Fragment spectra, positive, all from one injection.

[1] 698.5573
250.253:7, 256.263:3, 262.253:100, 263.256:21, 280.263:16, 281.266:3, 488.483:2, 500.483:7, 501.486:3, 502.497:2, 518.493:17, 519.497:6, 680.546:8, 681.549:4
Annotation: Likely formula C40H75NO8 ([M+H]+, ion C40H76NO8+). Class: Sphingolipids. tR 613 s.
Fragment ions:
- 680.546 = C40H74NO7+ (H2O lost)
- 518.493 = C34H64NO2+
- 500.483 = C34H62NO+
- 280.263 = C18H34NO+
- 262.253 = C18H32N+
- 250.253 = C17H32N+

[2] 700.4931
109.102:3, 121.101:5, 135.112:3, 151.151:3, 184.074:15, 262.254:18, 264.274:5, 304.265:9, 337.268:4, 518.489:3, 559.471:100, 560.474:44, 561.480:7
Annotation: The ion is C38H71NO8P+. tR 618 s.
Fragment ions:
- 559.471 = C36H63O4+
- 262.254 = C18H32N+
- 184.074 = C5H15NO4P+
- 121.101 = C9H13+

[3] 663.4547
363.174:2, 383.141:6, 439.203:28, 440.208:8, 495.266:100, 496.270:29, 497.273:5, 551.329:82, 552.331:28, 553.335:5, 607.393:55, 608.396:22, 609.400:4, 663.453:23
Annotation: [M+H]+ of Tris(2,4-di-tert-butylphenyl)phosphate (C42H63O4P); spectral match. CC(C)(C)c1ccc(OP(=O)(Oc2ccc(C(C)(C)C)cc2C(C)(C)C)Oc2ccc(C(C)(C)C)cc2C(C)(C)C)c(C(C)(C)C)c1. tR 709 s.
Fragment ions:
- 663.453 = C42H64O4P+ precursor
- 607.393 = C38H56O4P+ (C4H8 lost)
- 551.329 = C34H48O4P+
- 495.266 = C30H40O4P+
- 439.203 = C26H32O4P+
- 383.141 = C22H24O4P+

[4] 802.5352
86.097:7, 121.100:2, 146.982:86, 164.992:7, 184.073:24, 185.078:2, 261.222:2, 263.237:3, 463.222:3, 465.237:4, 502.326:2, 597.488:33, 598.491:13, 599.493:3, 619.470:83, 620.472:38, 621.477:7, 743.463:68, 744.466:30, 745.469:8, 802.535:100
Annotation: [M+Na]+ of PC 36:5, C44H78NO8P. tR 619 s.
Fragment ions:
- 802.535 = C44H78NNaO8P+ precursor
- 743.463 = C41H69NaO8P+ (C3H9N lost)
- 597.488 = C39H65O4+
- 465.237 = C23H39NaO6P+
- 164.992 = C2H7NaO5P+
- 146.982 = C2H5NaO4P+
- 86.097 = C5H12N+

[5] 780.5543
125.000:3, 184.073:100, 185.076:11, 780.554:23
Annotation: [M+H]+ of PC 36:5, C44H78NO8P (rule-based lipid annotation). tR 617 s.
Fragment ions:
- 780.554 = C44H79NO8P+ precursor
- 184.073 = C5H15NO4P+

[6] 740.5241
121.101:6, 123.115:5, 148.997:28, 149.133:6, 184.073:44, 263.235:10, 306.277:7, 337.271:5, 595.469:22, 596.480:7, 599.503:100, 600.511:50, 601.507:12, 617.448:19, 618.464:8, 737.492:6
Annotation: The ion is C41H75NO8P+. Class: Glycerophospholipids. tR 731 s.
Fragment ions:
- 618.464 = C37H65NO4P+
- 600.511 = C35H71NO4P+
- 599.503 = C39H67O4+
- 596.480 = C35H67NO4P+
- 595.469 = C32H68O7P+
- 184.073 = C5H15NO4P+
- 149.133 = C11H17+
- 121.101 = C9H13+

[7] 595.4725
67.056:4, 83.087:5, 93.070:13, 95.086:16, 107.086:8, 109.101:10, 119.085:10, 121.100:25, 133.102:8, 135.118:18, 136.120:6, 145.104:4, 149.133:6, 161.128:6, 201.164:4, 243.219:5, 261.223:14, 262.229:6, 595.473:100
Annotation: The ion is C39H63O4+. tR 653 s.
Fragment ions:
- 595.473 = C39H63O4+ precursor
- 201.164 = C15H21+
- 149.133 = C11H17+
- 121.100 = C9H13+
- 119.085 = C9H11+
- 109.101 = C8H13+
- 107.086 = C8H11+
- 95.086 = C7H11+
- 93.070 = C7H9+

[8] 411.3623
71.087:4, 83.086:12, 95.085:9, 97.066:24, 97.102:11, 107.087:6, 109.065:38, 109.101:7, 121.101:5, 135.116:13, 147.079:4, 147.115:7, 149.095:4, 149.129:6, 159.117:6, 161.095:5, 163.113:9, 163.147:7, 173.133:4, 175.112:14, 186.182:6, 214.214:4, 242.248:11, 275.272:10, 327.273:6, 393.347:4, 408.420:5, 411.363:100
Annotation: The ion is C29H47O+. Class: Steroids and steroid derivatives. tR 666 s.
Ranked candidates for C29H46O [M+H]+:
- Stigmasta-4,22-dien-3-one, CCC(C=CC(C)C1CCC2C3CCC4=CC(=O)CCC4(C)C3CCC12C)C(C)C 0.08
- CC(C)=C(C)CCC(C)C1CCC2C3C(C)CC4=CC(=O)CCC4(C)C3CCC12C 0.06
- C=C(C)C(C)(C)CCC(C)C1CCC2C3CCC4=CC(=O)CCC4(C)C3CCC12C 0.06
- CCC(=CCC(C)C)C(C)C1CCC2C3CCC4=CC(=O)CCC4(C)C3CCC12C 0.05
- C=C(CCC(C)C1CCC2C3CCC4=CC(=O)CCC4(C)C3CCC12C)C(C)(C)C 0.05
- other 0.70
Fragment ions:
- 411.363 = C29H47O+ precursor
- 175.112 = C12H15O+
- 173.133 = C13H17+
- 163.147 = C12H19+
- 161.095 = C11H13O+
- 159.117 = C12H15+
- 135.116 = C10H15+
- 121.101 = C9H13+
- 109.101 = C8H13+
- 109.065 = C7H9O+
- 97.066 = C6H9O+
- 95.085 = C7H11+
- 83.086 = C6H11+

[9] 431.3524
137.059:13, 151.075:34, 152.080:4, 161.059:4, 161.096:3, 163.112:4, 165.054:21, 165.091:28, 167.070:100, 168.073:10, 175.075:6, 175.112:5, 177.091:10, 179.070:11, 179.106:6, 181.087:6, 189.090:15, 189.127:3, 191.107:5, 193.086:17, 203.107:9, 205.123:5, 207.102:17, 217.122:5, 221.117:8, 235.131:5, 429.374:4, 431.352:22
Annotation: Best ion formula, uncertain: C28H47O3+. tR 641 s.
Fragment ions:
- 431.352 = C28H47O3+ precursor
- 221.117 = C13H17O3+
- 217.122 = C14H17O2+
- 207.102 = C12H15O3+
- 205.123 = C13H17O2+
- 203.107 = C13H15O2+
- 193.086 = C11H13O3+
- 191.107 = C12H15O2+
- 189.090 = C12H13O2+
- 181.087 = C10H13O3+
- 179.106 = C11H15O2+
- 179.070 = C10H11O3+
- 177.091 = C11H13O2+
- 175.112 = C12H15O+
- 175.075 = C11H11O2+
- 167.070 = C9H11O3+
- 165.091 = C10H13O2+
- 165.054 = C9H9O3+
- 163.112 = C11H15O+
- 161.059 = C10H9O2+
- 151.075 = C9H11O2+
- 137.059 = C8H9O2+

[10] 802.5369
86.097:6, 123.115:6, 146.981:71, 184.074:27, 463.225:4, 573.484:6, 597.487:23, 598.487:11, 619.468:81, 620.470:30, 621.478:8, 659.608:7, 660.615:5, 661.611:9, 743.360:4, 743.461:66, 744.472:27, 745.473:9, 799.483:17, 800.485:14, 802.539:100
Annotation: [M+Na]+ of PC 36:5, C44H78NO8P. tR 659 s.
Fragment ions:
- 802.539 = C44H78NNaO8P+ precursor
- 744.472 = C41H70NaO8P+•
- 743.461 = C41H69NaO8P+ (C3H9N lost)
- 573.484 = C35H66NaO4+
- 463.225 = C25H36O6P+
- 146.981 = C2H5NaO4P+
- 86.097 = C5H12N+

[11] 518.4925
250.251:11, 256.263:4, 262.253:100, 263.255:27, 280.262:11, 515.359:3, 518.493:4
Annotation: Likely formula C34H65NO3 ([M+H-H2O]+, ion C34H64NO2+). tR 665 s.
Fragment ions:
- 518.493 = C34H64NO2+ precursor
- 262.253 = C18H32N+
- 256.263 = C16H34NO+

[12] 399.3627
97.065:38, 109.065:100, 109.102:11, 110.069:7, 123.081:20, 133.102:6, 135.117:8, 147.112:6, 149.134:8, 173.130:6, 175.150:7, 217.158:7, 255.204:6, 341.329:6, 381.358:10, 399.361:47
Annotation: Likely formula C28H46O ([M+H]+, ion C28H47O+). Class: Steroids and steroid derivatives. tR 665 s.
Ranked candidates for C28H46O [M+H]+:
- campest-4-en-3-one, CC(C)C(C)CCC(C)C1CCC2C3CCC4=CC(=O)CCC4(C)C3CCC12C 0.48
- CCC(C)CCCC(C)C1CCC2C3CCC4=CC(=O)CCC4(C)C3CCC12C 0.10
- CCC(CCCC1CCC2C3CCC4=CC(=O)CCC4(C)C3CCC12C)C(C)C 0.04
- CC(C)CCCC(C)C1CCC2C3C(C)CC4=CC(=O)CCC4(C)C3CCC12C 0.04
- CC(C)CCCC(C)C1CCC2C3CC(C)C4=CC(=O)CCC4(C)C3CCC12C 0.04
- other 0.30
Fragment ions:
- 399.361 = C28H47O+ precursor
- 217.158 = C15H21O+
- 135.117 = C10H15+
- 133.102 = C10H13+
- 123.081 = C8H11O+
- 109.102 = C8H13+
- 109.065 = C7H9O+
- 97.065 = C6H9O+

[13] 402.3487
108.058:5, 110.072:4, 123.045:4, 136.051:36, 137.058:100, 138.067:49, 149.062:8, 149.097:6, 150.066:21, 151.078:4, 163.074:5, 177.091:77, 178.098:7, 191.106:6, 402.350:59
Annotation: No confident match or formula. tR 637 s.

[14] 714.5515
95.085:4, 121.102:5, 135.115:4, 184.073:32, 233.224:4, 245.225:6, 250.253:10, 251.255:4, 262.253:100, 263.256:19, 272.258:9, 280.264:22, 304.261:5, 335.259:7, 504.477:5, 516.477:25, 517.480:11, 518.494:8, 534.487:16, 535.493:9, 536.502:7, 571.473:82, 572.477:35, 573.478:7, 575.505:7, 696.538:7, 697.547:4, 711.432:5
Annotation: Unassigned. tR 607 s.

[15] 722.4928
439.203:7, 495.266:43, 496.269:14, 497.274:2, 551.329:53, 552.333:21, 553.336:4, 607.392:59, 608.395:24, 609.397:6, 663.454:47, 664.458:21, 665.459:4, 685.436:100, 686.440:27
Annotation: No confident match or formula. tR 710 s.

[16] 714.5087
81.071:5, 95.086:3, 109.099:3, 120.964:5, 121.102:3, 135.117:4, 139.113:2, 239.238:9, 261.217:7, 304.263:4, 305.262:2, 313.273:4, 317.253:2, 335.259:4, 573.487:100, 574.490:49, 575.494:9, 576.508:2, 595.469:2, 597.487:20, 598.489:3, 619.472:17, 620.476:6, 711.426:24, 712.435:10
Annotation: Level 3: PE 34:3 | C39H72NO8P | [M+H]+. tR 714 s.
Fragment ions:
- 573.487 = C37H65O4+
- 304.263 = C20H34NO+
- 239.238 = C16H31O+
- 135.117 = C10H15+

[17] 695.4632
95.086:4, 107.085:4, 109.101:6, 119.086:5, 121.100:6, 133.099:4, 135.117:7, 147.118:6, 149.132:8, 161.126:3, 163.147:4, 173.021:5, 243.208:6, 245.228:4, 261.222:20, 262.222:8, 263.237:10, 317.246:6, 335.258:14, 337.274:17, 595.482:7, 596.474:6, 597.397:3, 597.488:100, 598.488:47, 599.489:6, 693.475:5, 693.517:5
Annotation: Likely formula C39H67O8P ([M+H]+, ion C39H68O8P+). Class: Glycerophospholipids. tR 667 s.
Fragment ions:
- 597.488 = C39H65O4+ (H3PO4 lost)
- 337.274 = C21H37O3+
- 335.258 = C21H35O3+
- 263.237 = C18H31O+
- 261.222 = C18H29O+
- 173.021 = C3H10O6P+
- 149.132 = C11H17+
- 135.117 = C10H15+
- 121.100 = C9H13+
- 119.086 = C9H11+
- 109.101 = C8H13+
- 95.086 = C7H11+

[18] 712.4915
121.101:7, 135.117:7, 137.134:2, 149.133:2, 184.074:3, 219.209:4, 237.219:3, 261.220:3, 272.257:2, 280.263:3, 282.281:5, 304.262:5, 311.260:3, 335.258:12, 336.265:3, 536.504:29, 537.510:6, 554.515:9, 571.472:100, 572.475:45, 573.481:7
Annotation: [M+H]+ of PE 34:4, C39H70NO8P (rule-based lipid annotation). Only the total of carbons and double bonds is known. tR 612 s.
Fragment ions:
- 571.472 = C37H63O4+
- 554.515 = C34H68NO4+
- 536.504 = C34H66NO3+
- 335.258 = C21H35O3+
- 135.117 = C10H15+
- 121.101 = C9H13+

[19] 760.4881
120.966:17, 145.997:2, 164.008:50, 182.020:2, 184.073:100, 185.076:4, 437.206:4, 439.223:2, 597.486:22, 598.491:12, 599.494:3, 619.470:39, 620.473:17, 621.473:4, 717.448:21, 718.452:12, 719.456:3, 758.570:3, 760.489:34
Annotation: The ion is C41H72NNaO8P+. tR 609 s.
Fragment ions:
- 760.489 = C41H72NNaO8P+ precursor
- 718.452 = C39H68NaO8P+•
- 717.448 = C39H67NaO8P+ (C2H5N lost)
- 619.470 = C39H64NaO4+
- 598.491 = C37H67NaO4+•
- 437.206 = C21H35NaO6P+
- 164.008 = C2H8NNaO4P+

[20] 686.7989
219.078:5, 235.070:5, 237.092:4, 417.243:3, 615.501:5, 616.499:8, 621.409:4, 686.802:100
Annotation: No annotation. tR 718 s.

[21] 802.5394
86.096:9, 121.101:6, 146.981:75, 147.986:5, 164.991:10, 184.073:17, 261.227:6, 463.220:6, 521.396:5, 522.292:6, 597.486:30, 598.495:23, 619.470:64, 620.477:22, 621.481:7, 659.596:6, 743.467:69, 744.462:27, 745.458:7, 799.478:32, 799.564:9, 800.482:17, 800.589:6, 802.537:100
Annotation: [M+Na]+ of PC 36:5, C44H78NO8P. tR 669 s.
Fragment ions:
- 802.537 = C44H78NNaO8P+ precursor
- 620.477 = C35H68NNaO4P+
- 146.981 = C2H5NaO4P+
- 121.101 = C9H13+
- 86.096 = C5H12N+

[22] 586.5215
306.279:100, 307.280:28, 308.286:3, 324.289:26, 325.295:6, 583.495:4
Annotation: Likely formula C38H67NO3 ([M+H]+, ion C38H68NO3+). Class: Fatty Acyls. tR 683 s.
Ranked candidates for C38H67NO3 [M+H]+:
- CCCCCC=CCC=CCCCCCCCC(=O)NCCOC(=O)CCCCCCCC=CCC=CCCCCC (in silico) 0.18
- CCCCCC=CCC=CCCCCCCCC(=O)N(CCO)C(=O)CCCCCCCC=CCC=CCCCCC 0.04
- other 0.78
Fragment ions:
- 324.289 = C20H38NO2+
- 306.279 = C20H36NO+

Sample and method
Source given for the study: food metagenome
Mass spectrometer: maXis
Preparation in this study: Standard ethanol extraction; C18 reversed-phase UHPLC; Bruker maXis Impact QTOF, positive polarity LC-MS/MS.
Extract: ethanol
Method: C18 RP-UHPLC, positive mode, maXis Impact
Data set: GFOP - Food - Plate11 grain nut
Tags: Global FoodOmics, GFOP, food, grain, nut, metabolome
MassIVE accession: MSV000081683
